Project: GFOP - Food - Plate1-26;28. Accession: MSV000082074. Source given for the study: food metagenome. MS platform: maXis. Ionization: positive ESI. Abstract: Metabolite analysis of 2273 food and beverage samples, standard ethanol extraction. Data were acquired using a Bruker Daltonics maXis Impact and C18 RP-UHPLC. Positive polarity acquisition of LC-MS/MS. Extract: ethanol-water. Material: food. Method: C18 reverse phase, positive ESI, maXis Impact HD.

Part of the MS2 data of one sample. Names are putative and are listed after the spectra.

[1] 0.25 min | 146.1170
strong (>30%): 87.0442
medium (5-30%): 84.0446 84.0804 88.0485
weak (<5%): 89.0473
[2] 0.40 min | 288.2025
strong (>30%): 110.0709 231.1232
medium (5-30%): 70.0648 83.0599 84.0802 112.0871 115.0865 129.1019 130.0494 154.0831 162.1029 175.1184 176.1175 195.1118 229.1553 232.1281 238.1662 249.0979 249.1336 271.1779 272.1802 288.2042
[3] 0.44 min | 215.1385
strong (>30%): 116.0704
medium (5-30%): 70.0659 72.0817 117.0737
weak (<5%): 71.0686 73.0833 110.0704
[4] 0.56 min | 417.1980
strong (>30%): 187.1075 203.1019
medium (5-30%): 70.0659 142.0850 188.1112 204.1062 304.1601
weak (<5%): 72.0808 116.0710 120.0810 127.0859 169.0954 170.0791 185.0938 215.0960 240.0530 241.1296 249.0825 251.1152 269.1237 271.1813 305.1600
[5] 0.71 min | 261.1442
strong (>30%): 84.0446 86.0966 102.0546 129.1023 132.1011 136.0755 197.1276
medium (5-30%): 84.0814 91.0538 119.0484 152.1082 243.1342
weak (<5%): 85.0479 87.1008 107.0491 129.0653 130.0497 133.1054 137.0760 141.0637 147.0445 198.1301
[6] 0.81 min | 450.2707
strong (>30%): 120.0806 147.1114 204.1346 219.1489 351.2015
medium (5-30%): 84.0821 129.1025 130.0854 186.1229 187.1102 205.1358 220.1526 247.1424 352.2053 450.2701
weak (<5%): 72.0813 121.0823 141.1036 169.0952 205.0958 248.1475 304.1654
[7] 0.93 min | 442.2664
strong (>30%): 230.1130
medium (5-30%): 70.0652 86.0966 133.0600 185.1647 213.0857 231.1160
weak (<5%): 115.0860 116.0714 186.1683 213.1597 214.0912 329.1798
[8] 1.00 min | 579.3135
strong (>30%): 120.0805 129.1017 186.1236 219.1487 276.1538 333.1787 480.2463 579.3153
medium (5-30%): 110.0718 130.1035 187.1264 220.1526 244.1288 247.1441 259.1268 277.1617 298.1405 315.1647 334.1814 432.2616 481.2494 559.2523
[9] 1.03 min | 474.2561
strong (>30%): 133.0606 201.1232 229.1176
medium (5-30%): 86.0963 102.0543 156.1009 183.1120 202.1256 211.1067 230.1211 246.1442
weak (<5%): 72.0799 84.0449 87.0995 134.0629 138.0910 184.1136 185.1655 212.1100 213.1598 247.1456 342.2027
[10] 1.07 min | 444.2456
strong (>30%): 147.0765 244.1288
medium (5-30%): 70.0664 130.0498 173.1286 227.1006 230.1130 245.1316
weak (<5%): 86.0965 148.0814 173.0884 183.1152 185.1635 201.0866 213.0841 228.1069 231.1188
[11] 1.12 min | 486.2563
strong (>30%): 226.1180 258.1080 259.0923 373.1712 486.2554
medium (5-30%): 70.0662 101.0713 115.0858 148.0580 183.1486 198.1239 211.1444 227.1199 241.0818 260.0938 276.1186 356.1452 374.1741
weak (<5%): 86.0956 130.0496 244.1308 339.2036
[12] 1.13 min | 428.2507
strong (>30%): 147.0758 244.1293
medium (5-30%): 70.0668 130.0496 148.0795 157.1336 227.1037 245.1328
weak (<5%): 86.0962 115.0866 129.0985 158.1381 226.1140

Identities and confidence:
1 (146.1170): Ion formula C7H16NO2+; adduct and structure open. Likely class: Organonitrogen compounds.
Peak assignments: 84.0446 C4H6NO+ (C3H10O lost) | 84.0804 C5H10N+ (C2H6O2 lost) | 87.0442 C4H7O2+ (C3H9N lost)
2 (288.2025): Ion formula C12H26N5O3+; adduct and structure open. May be an in-source fragment.
Peak assignments: 70.0648 C4H8N+ | 83.0599 C4H7N2+ | 84.0802 C5H10N+ | 110.0709 C5H8N3+ (C7H18N2O3 lost) | 112.0871 C5H10N3+ (C7H16N2O3 lost) | 115.0865 C5H11N2O+ (C7H15N3O2 lost) | 129.1019 C6H13N2O+ (C6H13N3O2 lost) | 130.0494 C5H8NO3+ (C7H18N4 lost) | 162.1029 C9H12N3+ (C3H14N2O3 lost) | 175.1184 C6H15N4O2+ (C6H11NO lost) | 176.1175 C10H14N3+ (C2H12N2O3 lost) | 195.1118 C10H15N2O2+ (C2H11N3O lost) | 229.1553 C11H21N2O3+ (CH5N3 lost) | 238.1662 C11H20N5O+ (CH6O2 lost) | 288.2042 precursor
3 (215.1385): Valylproline, C10H18N2O3, [M+H]+, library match (level 2). SMILES CC(C)C(N)C(=O)N1CCCC1C(=O)O. (Carboxylic acids and derivatives).
Peak assignments: 70.0659 C4H8N+ pyrrolinium (proline/pyrrolidine immonium) | 116.0704 C5H10NO2+ (C5H9NO lost)
4 (417.1980): Ion C17H29N4O8+, likely [M+H]+ of C17H28N4O8; structure open. Likely class: Polypeptides.
Peak assignments: 70.0659 C4H8N+ | 187.1075 C8H15N2O3+ | 203.1019 C8H15N2O4+
Ranked candidates for C17H28N4O8 [M+H]+: CC(C)C(NC(=O)C(N)CC(=O)O)C(=O)N1CCCC1C(=O)NC(CO)C(=O)O (in silico) 0.16 | something else 0.84
5 (261.1442): Ion C11H21N2O5+, likely [M+H]+ of C11H20N2O5; structure open. Likely class: Carboxylic acids and derivatives.
Peak assignments: 84.0446 C4H6NO+ (C7H15NO4 lost) | 84.0814 C5H10N+ (C6H11NO5 lost) | 86.0966 C5H12N+ (C6H9NO5 lost) | 91.0538 C7H7+ (C4H14N2O5 lost) | 102.0546 C4H8NO2+ (C7H13NO3 lost) | 119.0484 C8H7O+ (C3H14N2O4 lost) | 129.1023 C6H13N2O+ (C5H8O4 lost) | 132.1011 C6H14NO2+ (C5H7NO3 lost) | 136.0755 C8H10NO+ (C3H11NO4 lost) | 197.1276 C10H17N2O2+ (CH2O2 + H2O lost) | 243.1342 C11H19N2O4+ (H2O lost)
6 (450.2707): Ion C22H36N5O5+, likely [M+H]+ of C22H35N5O5; structure open. Likely class: Polypeptides.
Peak assignments: 120.0806 C8H10N+ | 129.1025 C6H13N2O+ | 130.0854 C6H12NO2+ | 186.1229 C8H16N3O2+ | 204.1346 C8H18N3O3+ | 219.1489 C13H19N2O+ | 351.2015 C17H27N4O4+ (C5H9NO lost) | 450.2701 precursor
Ranked candidates for C22H35N5O5 [M+H]+: CC(C)C(N)C(=O)NC(Cc1ccccc1)C(=O)NCC(=O)NC(CCCCN)C(=O)O (in silico) 0.22 | something else 0.78
7 (442.2664): Ion C20H36N5O6+, likely [M+H]+ of C20H35N5O6; structure open.
Peak assignments: 70.0652 C4H8N+ | 86.0966 C5H12N+ | 133.0600 C4H9N2O3+ | 185.1647 C10H21N2O+ | 230.1130 C9H16N3O4+
Ranked candidates for C20H35N5O6 [M+H]+: CCC(C)C(N)C(=O)NC(C(=O)N1CCCC1C(=O)NC(CC(N)=O)C(=O)O)C(C)C (in silico) 0.10 | CC(C)CC(N)C(=O)NC(C(=O)N1CCCC1C(=O)NC(CC(N)=O)C(=O)O)C(C)C (in silico) 0.07 | something else 0.83
8 (579.3135): Ion C27H43N6O8+, likely [M+H]+ of C27H42N6O8; structure open. Likely class: Polypeptides.
Peak assignments: 110.0718 C5H8N3+ | 120.0805 C8H10N+ | 129.1017 C6H13N2O+ | 186.1236 C8H16N3O2+ | 219.1487 C13H19N2O+ | 244.1288 C10H18N3O4+ | 247.1441 C14H19N2O2+ | 277.1617 C9H21N6O4+ | 315.1647 C13H23N4O5+ | 480.2463 C22H34N5O7+ (C5H9NO lost) | 579.3153 precursor
Ranked candidates for C27H42N6O8 [M+H]+: CC(C)C(N)C(=O)NC(Cc1ccccc1)C(=O)NCC(=O)NC(CCCCN)C(=O)NC(CCC(=O)O)C(=O)O (in silico) 0.12 | something else 0.88
9 (474.2561): Ion formula C20H36N5O8+; adduct and structure open.
Peak assignments: 86.0963 C5H12N+ | 102.0543 C4H8NO2+ | 133.0606 C4H9N2O3+ | 156.1009 C8H14NO2+ | 183.1120 C9H15N2O2+ | 185.1655 C10H21N2O+ | 201.1232 C9H17N2O3+ | 211.1067 C10H15N2O3+ | 229.1176 C10H17N2O4+ | 246.1442 C10H20N3O4+
10 (444.2456): Ion C19H34N5O7+, likely [M+H]+ of C19H33N5O7; structure open.
Peak assignments: 86.0965 C5H12N+ | 130.0498 C5H8NO3+ | 147.0765 C5H11N2O3+ | 173.1286 C8H17N2O2+ | 230.1130 C9H16N3O4+ | 244.1288 C10H18N3O4+
Ranked candidates for C19H33N5O7 [M+H]+: CCC(C)C(NC(=O)C(N)CO)C(=O)N1CCCC1C(=O)NC(CCC(N)=O)C(=O)O (in silico) 0.13 | CC(C)CC(NC(=O)C(N)CO)C(=O)N1CCCC1C(=O)NC(CCC(N)=O)C(=O)O (in silico) 0.06 | something else 0.81
11 (486.2563): Ion C21H36N5O8+, likely [M+H]+ of C21H35N5O8; structure open. Likely class: Polypeptides.
Peak assignments: 86.0956 C5H12N+ | 101.0713 C4H9N2O+ | 115.0858 C5H11N2O+ | 130.0496 C5H8NO3+ | 183.1486 C10H19N2O+ | 198.1239 C9H16N3O2+ | 211.1444 C11H19N2O2+ | 226.1180 C10H16N3O3+ | 241.0818 C10H13N2O5+ | 258.1080 C10H16N3O5+ | 259.0923 C10H15N2O6+ | 276.1186 C10H18N3O6+ | 356.1452 C15H22N3O7+ (C6H14N2O lost) | 373.1712 C15H25N4O7+ (C6H11NO lost) | 486.2554 precursor
Ranked candidates for C21H35N5O8 [M+H]+: CCC(C)C(N)C(=O)N1CCCC1C(=O)NC(CCC(N)=O)C(=O)NC(CCC(=O)O)C(=O)O (in silico) 0.11 | CC(C)CC(N)C(=O)N1CCCC1C(=O)NC(CCC(N)=O)C(=O)NC(CCC(=O)O)C(=O)O (in silico) 0.06 | something else 0.83
12 (428.2507): Ion C19H34N5O6+, likely [M+H]+ of C19H33N5O6; structure open. Likely class: Polypeptides.
Peak assignments: 130.0496 C5H8NO3+ | 147.0758 C5H11N2O3+ | 157.1336 C8H17N2O+ | 227.1037 C13H13N3O+• | 244.1293 C10H18N3O4+ (C9H16N2O2 lost)
Ranked candidates for C19H33N5O6 [M+H]+: CCC(C)C(NC(=O)C(C)N)C(=O)N1CCCC1C(=O)NC(CCC(N)=O)C(=O)O (in silico) 0.14 | CC(C)CC(NC(=O)C(C)N)C(=O)N1CCCC1C(=O)NC(CCC(N)=O)C(=O)O (in silico) 0.09 | something else 0.77
